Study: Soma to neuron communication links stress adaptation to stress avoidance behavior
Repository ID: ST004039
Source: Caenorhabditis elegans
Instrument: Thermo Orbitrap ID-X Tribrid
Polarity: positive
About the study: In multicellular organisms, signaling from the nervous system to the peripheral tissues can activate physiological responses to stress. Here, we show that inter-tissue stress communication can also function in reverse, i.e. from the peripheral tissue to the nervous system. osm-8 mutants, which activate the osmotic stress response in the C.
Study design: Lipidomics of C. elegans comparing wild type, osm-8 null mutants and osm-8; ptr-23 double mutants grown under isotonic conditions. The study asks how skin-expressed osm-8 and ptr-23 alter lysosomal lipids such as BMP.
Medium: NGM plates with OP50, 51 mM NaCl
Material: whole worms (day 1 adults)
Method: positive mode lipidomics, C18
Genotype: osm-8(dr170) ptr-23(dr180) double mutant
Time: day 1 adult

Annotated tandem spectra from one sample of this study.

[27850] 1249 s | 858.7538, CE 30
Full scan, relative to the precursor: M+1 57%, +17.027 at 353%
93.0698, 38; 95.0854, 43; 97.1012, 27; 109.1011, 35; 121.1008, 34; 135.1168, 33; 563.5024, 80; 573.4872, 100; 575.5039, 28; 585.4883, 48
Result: triacylglycerol; TG 51:4; C54H96O6; [M+NH4]+.
Peaks: 93.0698 = C7H9+; 95.0854 = C7H11+; 97.1012 = C7H13+; 109.1011 = C8H13+; 121.1008 = C9H13+; 135.1168 = C10H15+; 563.5024 = C36H67O4+; 573.4872 = C37H65O4+; 575.5039 = C37H67O4+; 585.4883 = C38H65O4+

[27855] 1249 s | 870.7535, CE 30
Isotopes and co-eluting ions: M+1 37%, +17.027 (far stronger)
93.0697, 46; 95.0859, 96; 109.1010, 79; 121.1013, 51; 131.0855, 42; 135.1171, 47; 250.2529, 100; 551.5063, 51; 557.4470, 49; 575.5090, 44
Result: Ion formula C55H100NO6+; adduct and structure open. Class: Glycerolipids. Estimated probability 0.99.
Peaks: 93.0697 = C7H9+; 95.0859 = C7H11+; 109.1010 = C8H13+; 121.1013 = C9H13+; 131.0855 = C10H11+; 135.1171 = C10H15+; 250.2529 = C17H32N+; 551.5063 = C38H65NO+•

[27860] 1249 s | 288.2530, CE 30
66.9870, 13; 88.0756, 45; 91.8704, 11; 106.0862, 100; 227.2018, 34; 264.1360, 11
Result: Lauryl diethanolamide, CCCCCCCCCCCC(=O)N(CCO)CCO or a close isomer (C16H33NO3, [M+H]+). Class: Fatty Acyls. Estimated probability 0.97.
Peaks: 88.0756 = C4H10NO+; 106.0862 = C4H12NO2+
Structure candidates for C16H33NO3 [M+H]+, most likely first: Lauryl diethanolamide, CCCCCCCCCCCC(=O)N(CCO)CCO, p=0.16; none of these, p=0.84

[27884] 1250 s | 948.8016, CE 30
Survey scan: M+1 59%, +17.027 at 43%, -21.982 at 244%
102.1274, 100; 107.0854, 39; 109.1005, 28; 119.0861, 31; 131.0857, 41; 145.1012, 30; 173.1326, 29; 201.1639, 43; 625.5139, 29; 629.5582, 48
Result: Ion formula C61H106NO6+; adduct and structure open. Class: Glycerolipids. Estimated probability 1.00.
Peaks: 107.0854 = C8H11+; 109.1005 = C8H13+; 119.0861 = C9H11+; 131.0857 = C10H11+; 145.1012 = C11H13+; 173.1326 = C13H17+; 201.1639 = C15H21+

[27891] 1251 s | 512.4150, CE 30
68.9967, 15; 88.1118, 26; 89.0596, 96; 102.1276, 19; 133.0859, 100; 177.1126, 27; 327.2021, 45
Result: Ion formula C26H58NO8+; adduct and structure open. Class: Organooxygen compounds. Estimated probability 0.99.
Peaks: 68.9967 = C3HO2+; 89.0596 = C4H9O2+; 133.0859 = C6H13O3+; 177.1126 = C8H17O4+

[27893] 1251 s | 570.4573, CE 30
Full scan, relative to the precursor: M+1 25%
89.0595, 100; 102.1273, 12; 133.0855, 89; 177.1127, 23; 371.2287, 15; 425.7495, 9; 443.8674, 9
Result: C29H64NO9+; most likely C29H60O9 as [M+NH4]+. No structure assigned. Class: Organooxygen compounds. Estimated probability 0.94.
Peaks: 89.0595 = C4H9O2+; 133.0855 = C6H13O3+; 177.1127 = C8H17O4+
Structure candidates for C29H60O9 [M+NH4]+, most likely first: CCCCCCCCCCCC(C)OCCOCCOCCOCCOCCOCCOCCOCCO, p=0.26; CCCCCCCCCCCCCOCCOCCOCCOCCOCCOCCOCCOCCO, p=0.14; CCCCCCCCCCC(CC)OCCOCCOCCOCCOCCOCCOCCOCCO (in silico), p=0.04; CCCCCCC(CCCCCC)OCCOCCOCCOCCOCCOCCOCCOCCO (in silico), p=0.03; none of these, p=0.53

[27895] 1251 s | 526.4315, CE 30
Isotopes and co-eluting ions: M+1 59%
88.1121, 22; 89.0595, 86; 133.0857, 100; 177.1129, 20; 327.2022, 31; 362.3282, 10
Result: Ion formula C27H60NO8+; adduct and structure open. Class: Organooxygen compounds. Estimated probability 0.99.

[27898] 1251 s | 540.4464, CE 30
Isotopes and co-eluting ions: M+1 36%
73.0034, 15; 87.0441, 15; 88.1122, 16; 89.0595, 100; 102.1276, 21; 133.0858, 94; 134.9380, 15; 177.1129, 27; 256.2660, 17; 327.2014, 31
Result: Ion formula C28H62NO8+; adduct and structure open. Class: Organooxygen compounds. Estimated probability 0.98.
Peaks: 87.0441 = C4H7O2+; 327.2014 = C14H31O8+

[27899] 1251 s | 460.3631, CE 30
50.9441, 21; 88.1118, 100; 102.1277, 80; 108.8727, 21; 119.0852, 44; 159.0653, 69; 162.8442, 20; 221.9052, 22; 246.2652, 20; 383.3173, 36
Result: Ion formula C25H50NO6+; adduct and structure open. Estimated probability 0.96.
Peaks: 119.0852 = C9H11+; 159.0653 = C7H11O4+

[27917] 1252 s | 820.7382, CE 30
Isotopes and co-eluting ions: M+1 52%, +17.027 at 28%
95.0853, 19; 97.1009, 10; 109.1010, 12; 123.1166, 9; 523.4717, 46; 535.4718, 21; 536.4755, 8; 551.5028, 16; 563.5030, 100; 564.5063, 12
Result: Ion formula probably C51H98NO6+.
Peaks: 95.0853 = C7H11+; 97.1009 = C7H13+; 109.1010 = C8H13+; 123.1166 = C9H15+; 523.4717 = C33H63O4+; 535.4718 = C34H63O4+; 551.5028 = C35H67O4+; 563.5030 = C36H67O4+

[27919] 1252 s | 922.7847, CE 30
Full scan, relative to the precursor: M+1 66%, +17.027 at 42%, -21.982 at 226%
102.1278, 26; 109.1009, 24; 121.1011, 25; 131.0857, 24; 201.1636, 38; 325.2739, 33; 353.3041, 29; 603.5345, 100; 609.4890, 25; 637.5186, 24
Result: Ion formula C59H104NO6+; adduct and structure open. Class: Glycerolipids. Estimated probability 1.00.
Peaks: 109.1009 = C8H13+; 121.1011 = C9H13+; 131.0857 = C10H11+; 201.1636 = C15H21+; 325.2739 = C20H37O3+; 353.3041 = C22H41O3+; 603.5345 = C39H71O4+; 637.5186 = C42H69O4+

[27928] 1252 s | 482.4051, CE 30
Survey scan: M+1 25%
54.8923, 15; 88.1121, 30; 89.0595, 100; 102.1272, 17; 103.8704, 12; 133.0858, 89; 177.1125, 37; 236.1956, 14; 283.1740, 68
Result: Ion formula C25H56NO7+; adduct and structure open. Class: Organooxygen compounds. Estimated probability 0.98.
Peaks: 283.1740 = C12H27O7+

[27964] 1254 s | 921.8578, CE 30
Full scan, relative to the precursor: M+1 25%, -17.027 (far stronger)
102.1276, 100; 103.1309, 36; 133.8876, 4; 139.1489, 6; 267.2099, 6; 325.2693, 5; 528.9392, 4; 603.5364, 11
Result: Ion formula C57H113N2O6+; adduct and structure open. This ion alone may not settle the call. Estimated probability 0.96.
Peaks: 102.1276 = C6H16N+; 267.2099 = C20H27+

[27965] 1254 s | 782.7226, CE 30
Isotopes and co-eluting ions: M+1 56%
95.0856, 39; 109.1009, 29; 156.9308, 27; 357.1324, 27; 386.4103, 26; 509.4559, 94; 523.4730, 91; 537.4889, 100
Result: triacylglycerol; TG 45:0; C48H92O6; [M+NH4]+.
Peaks: 95.0856 = C7H11+; 109.1009 = C8H13+; 509.4559 = C32H61O4+

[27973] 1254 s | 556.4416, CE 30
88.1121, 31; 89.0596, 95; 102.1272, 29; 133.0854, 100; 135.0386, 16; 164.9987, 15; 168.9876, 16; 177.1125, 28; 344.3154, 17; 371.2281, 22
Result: Ion formula C28H62NO9+; adduct and structure open. Class: Organooxygen compounds. Estimated probability 1.00.
Peaks: 89.0596 = C4H9O2+; 133.0854 = C6H13O3+; 177.1125 = C8H17O4+

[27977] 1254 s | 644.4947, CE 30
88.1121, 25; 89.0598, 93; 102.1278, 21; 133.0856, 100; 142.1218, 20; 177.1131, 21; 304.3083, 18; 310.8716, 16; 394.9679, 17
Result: Ion formula C32H70NO11+; adduct and structure open. Class: Organooxygen compounds. Estimated probability 0.99.
Peaks: 89.0598 = C4H9O2+; 133.0856 = C6H13O3+

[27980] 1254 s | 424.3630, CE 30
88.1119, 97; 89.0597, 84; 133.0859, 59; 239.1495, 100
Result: Ion formula C22H50NO6+; adduct and structure open. Class: Organooxygen compounds. Estimated probability 0.98.
Peaks: 239.1495 = C10H23O6+

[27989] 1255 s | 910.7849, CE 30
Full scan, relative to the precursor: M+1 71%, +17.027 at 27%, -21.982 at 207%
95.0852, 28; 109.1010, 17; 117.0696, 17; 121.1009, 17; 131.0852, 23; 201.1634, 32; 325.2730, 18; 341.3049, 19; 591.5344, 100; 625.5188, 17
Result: C58H104NO6+; most likely C58H100O6 as [M+NH4]+. No structure assigned. Class: Glycerolipids. Estimated probability 1.00.
Peaks: 95.0852 = C7H11+; 109.1010 = C8H13+; 117.0696 = C9H9+; 121.1009 = C9H13+; 131.0852 = C10H11+; 201.1634 = C15H21+; 325.2730 = C20H37O3+; 341.3049 = C21H41O3+; 591.5344 = C38H71O4+; 625.5188 = C41H69O4+

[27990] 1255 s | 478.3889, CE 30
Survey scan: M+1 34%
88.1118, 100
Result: Ion formula C29H52NO4+; adduct and structure open. Class: Steroids and steroid derivatives. Estimated probability 0.95.
Peaks: 88.1118 = C5H14N+

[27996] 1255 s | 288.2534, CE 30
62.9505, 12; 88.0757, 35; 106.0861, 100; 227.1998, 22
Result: Lauryl diethanolamide, CCCCCCCCCCCC(=O)N(CCO)CCO or a close isomer (C16H33NO3, [M+H]+). Class: Fatty Acyls. Estimated probability 0.99.
Peaks: 88.0757 = C4H10NO+; 106.0861 = C4H12NO2+; 227.1998 = C14H27O2+ loss of C2H7NO
Structure candidates for C16H33NO3 [M+H]+, most likely first: Lauryl diethanolamide, CCCCCCCCCCCC(=O)N(CCO)CCO, p=0.16; none of these, p=0.84

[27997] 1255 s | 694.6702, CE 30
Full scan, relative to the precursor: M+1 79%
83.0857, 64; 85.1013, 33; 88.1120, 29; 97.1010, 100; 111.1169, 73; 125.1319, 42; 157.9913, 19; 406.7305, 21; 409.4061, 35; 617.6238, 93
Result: Ion formula C44H88NO4+; adduct and structure open. Estimated probability 0.98.
Peaks: 83.0857 = C6H11+; 85.1013 = C6H13+; 97.1010 = C7H13+; 111.1169 = C8H15+; 125.1319 = C9H17+; 617.6238 = C42H81O2+ loss of C2H7NO2

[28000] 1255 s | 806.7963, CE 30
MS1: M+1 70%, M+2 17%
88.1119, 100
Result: Unassigned.

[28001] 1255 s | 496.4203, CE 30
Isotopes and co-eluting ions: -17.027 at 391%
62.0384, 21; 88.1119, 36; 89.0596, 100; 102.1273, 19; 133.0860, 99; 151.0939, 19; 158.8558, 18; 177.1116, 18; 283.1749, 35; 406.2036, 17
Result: Ion formula C26H58NO7+; adduct and structure open. Estimated probability 0.92.
Peaks: 283.1749 = C12H27O7+

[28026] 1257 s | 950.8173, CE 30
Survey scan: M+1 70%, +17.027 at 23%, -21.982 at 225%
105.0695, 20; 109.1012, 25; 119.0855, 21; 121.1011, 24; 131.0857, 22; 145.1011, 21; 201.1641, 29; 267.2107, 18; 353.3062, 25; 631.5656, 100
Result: Ion formula C61H108NO6+; adduct and structure open. Class: Glycerolipids. Estimated probability 1.00.
Peaks: 105.0695 = C8H9+; 109.1012 = C8H13+; 119.0855 = C9H11+; 121.1011 = C9H13+; 131.0857 = C10H11+; 145.1011 = C11H13+; 201.1641 = C15H21+; 267.2107 = C20H27+; 353.3062 = C25H39N+•; 631.5656 = C41H75O4+

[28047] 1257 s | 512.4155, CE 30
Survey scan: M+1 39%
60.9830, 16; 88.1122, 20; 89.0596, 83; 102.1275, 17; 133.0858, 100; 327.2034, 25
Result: C26H58NO8+; most likely C26H54O8 as [M+NH4]+. No structure assigned. Class: Organooxygen compounds. Estimated probability 0.93.
Peaks: 89.0596 = C4H9O2+; 133.0858 = C6H13O3+
Structure candidates for C26H54O8 [M+NH4]+, most likely first: Dodecylheptaglycol, CCCCCCCCCCCCOCCOCCOCCOCCOCCOCCOCCO, p=0.30; CCCCCCCCCCC(C)OCCOCCOCCOCCOCCOCCOCCO (in silico), p=0.05; none of these, p=0.65

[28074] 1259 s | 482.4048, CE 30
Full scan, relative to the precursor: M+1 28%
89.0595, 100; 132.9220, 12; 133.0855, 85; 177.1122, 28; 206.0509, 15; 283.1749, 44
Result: C25H56NO7+; most likely C25H52O7 as [M+NH4]+. No structure assigned. Class: Organooxygen compounds. Estimated probability 0.93.
Peaks: 283.1749 = C12H27O7+
Structure candidates for C25H52O7 [M+NH4]+, most likely first: CCCCCCCCCCCCCOCCOCCOCCOCCOCCOCCO, p=0.28; CCCCCCCCCCCC(C)OCCOCCOCCOCCOCCOCCO (in silico), p=0.06; none of these, p=0.66

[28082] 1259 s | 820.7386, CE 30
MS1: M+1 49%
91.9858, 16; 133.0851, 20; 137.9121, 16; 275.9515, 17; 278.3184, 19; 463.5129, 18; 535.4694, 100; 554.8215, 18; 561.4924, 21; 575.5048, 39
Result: Level 3: TG 48:2 | C51H94O6 | [M+NH4]+.

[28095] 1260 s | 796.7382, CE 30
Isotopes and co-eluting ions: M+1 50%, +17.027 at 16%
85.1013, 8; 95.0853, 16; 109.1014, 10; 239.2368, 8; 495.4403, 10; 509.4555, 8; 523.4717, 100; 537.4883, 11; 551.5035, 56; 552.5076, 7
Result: [M+NH4]+ of TG 46:0, C49H94O6 (rule-based lipid annotation). Only the total of carbons and double bonds is known.
Peaks: 85.1013 = C6H13+; 95.0853 = C7H11+; 109.1014 = C8H13+; 239.2368 = C16H31O+; 495.4403 = C31H59O4+; 509.4555 = C32H61O4+; 523.4717 = C33H63O4+; 537.4883 = C34H65O4+; 551.5035 = C35H67O4+

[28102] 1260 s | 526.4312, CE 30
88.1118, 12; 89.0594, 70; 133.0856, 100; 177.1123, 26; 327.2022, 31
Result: C27H60NO8+; most likely C27H56O8 as [M+NH4]+. No structure assigned. Class: Organooxygen compounds. Estimated probability 0.98.
Structure candidates for C27H56O8 [M+NH4]+, most likely first: CCCCCCCCCCCCCOCCOCCOCCOCCOCCOCCOCCO, p=0.19; CCCCCCCCCCCC(C)OCCOCCOCCOCCOCCOCCOCCO (in silico), p=0.10; none of these, p=0.71

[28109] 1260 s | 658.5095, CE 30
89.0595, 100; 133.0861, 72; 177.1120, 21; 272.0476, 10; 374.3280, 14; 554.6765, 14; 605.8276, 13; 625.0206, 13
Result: C33H72NO11+; most likely C33H68O11 as [M+NH4]+. No structure assigned. Class: Organooxygen compounds. Estimated probability 0.91.
Peaks: 89.0595 = C4H9O2+; 133.0861 = C6H13O3+; 177.1120 = C8H17O4+
Structure candidates for C33H68O11 [M+NH4]+, most likely first: C13-Alcohol-10-ethoxylate, CCCCCCCCCCCCCOCCOCCOCCOCCOCCOCCOCCOCCOCCOCCO, p=0.30; CC(C)CCCCCCCCCCOCCOCCOCCOCCOCCOCCOCCOCCOCCOCCO, p=0.04; none of these, p=0.66

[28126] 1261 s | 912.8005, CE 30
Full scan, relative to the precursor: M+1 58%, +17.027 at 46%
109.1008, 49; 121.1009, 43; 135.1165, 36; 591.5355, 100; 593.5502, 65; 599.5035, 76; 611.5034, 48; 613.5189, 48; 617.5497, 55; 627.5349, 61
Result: Ion formula C58H106NO6+; adduct and structure open. Class: Glycerolipids. Estimated probability 0.99.
Peaks: 109.1008 = C8H13+; 121.1009 = C9H13+; 135.1165 = C10H15+; 591.5355 = C41H69NO+•; 593.5502 = C38H73O4+; 599.5035 = C39H67O4+; 611.5034 = C40H67O4+; 613.5189 = C40H69O4+; 617.5497 = C40H73O4+; 627.5349 = C41H71O4+

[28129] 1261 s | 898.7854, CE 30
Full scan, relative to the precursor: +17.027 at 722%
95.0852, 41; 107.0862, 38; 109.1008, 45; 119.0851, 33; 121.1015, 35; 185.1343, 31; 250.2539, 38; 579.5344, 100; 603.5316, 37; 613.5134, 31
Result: C57H104NO6+; most likely C57H100O6 as [M+NH4]+. No structure assigned. Class: Glycerolipids. Estimated probability 1.00.
Peaks: 95.0852 = C7H11+; 107.0862 = C8H11+; 109.1008 = C8H13+; 119.0851 = C9H11+; 121.1015 = C9H13+; 579.5344 = C37H71O4+

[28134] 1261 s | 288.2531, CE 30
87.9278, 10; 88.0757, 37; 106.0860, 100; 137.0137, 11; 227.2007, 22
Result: Lauryl diethanolamide, CCCCCCCCCCCC(=O)N(CCO)CCO or a close isomer (C16H33NO3, [M+H]+). Class: Fatty Acyls. Estimated probability 0.98.
Peaks: 88.0757 = C4H10NO+; 106.0860 = C4H12NO2+; 227.2007 = C14H27O2+ loss of C2H7NO
Structure candidates for C16H33NO3 [M+H]+, most likely first: Lauryl diethanolamide, CCCCCCCCCCCC(=O)N(CCO)CCO, p=0.16; none of these, p=0.84

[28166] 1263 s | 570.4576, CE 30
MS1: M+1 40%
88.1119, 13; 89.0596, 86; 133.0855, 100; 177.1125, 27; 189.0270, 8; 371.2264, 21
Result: C29H64NO9+; most likely C29H60O9 as [M+NH4]+. No structure assigned. Class: Organooxygen compounds. Estimated probability 0.95.
Peaks: 89.0596 = C4H9O2+; 133.0855 = C6H13O3+; 177.1125 = C8H17O4+; 371.2264 = C16H35O9+
Structure candidates for C29H60O9 [M+NH4]+, most likely first: CCCCCCCCCCCC(C)OCCOCCOCCOCCOCCOCCOCCOCCO, p=0.26; CCCCCCCCCCCCCOCCOCCOCCOCCOCCOCCOCCOCCO, p=0.14; CCCCCCCCCCC(CC)OCCOCCOCCOCCOCCOCCOCCOCCO (in silico), p=0.04; CCCCCCC(CCCCCC)OCCOCCOCCOCCOCCOCCOCCOCCO (in silico), p=0.03; none of these, p=0.53

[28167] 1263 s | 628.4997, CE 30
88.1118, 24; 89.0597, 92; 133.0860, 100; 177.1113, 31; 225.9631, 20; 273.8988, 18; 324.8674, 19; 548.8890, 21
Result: Ion formula C32H70NO10+; adduct and structure open. Class: Organooxygen compounds. Estimated probability 0.96.
Peaks: 89.0597 = C4H9O2+; 133.0860 = C6H13O3+; 177.1113 = C8H17O4+

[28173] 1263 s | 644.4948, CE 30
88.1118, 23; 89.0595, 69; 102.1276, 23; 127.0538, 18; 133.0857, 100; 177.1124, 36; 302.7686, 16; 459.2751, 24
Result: Ion formula C32H70NO11+; adduct and structure open. Class: Organooxygen compounds. Estimated probability 0.96.
Peaks: 89.0595 = C4H9O2+; 127.0538 = C10H7+; 133.0857 = C6H13O3+; 177.1124 = C8H17O4+

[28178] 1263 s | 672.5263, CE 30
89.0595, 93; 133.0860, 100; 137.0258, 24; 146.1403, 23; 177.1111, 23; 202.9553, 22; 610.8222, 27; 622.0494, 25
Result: Ion formula C34H74NO11+; adduct and structure open. Class: Organooxygen compounds. Estimated probability 0.99.
Peaks: 89.0595 = C4H9O2+; 133.0860 = C6H13O3+; 177.1111 = C8H17O4+

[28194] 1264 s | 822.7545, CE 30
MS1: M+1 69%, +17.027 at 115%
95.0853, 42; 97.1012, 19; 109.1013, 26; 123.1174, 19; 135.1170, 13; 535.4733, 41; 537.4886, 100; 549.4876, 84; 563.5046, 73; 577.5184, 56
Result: Level 3: TG 48:1 | C51H96O6 | [M+NH4]+.
Peaks: 95.0853 = C7H11+; 97.1012 = C7H13+; 109.1013 = C8H13+; 123.1174 = C9H15+; 135.1170 = C10H15+; 549.4876 = C35H65O4+; 577.5184 = C37H69O4+
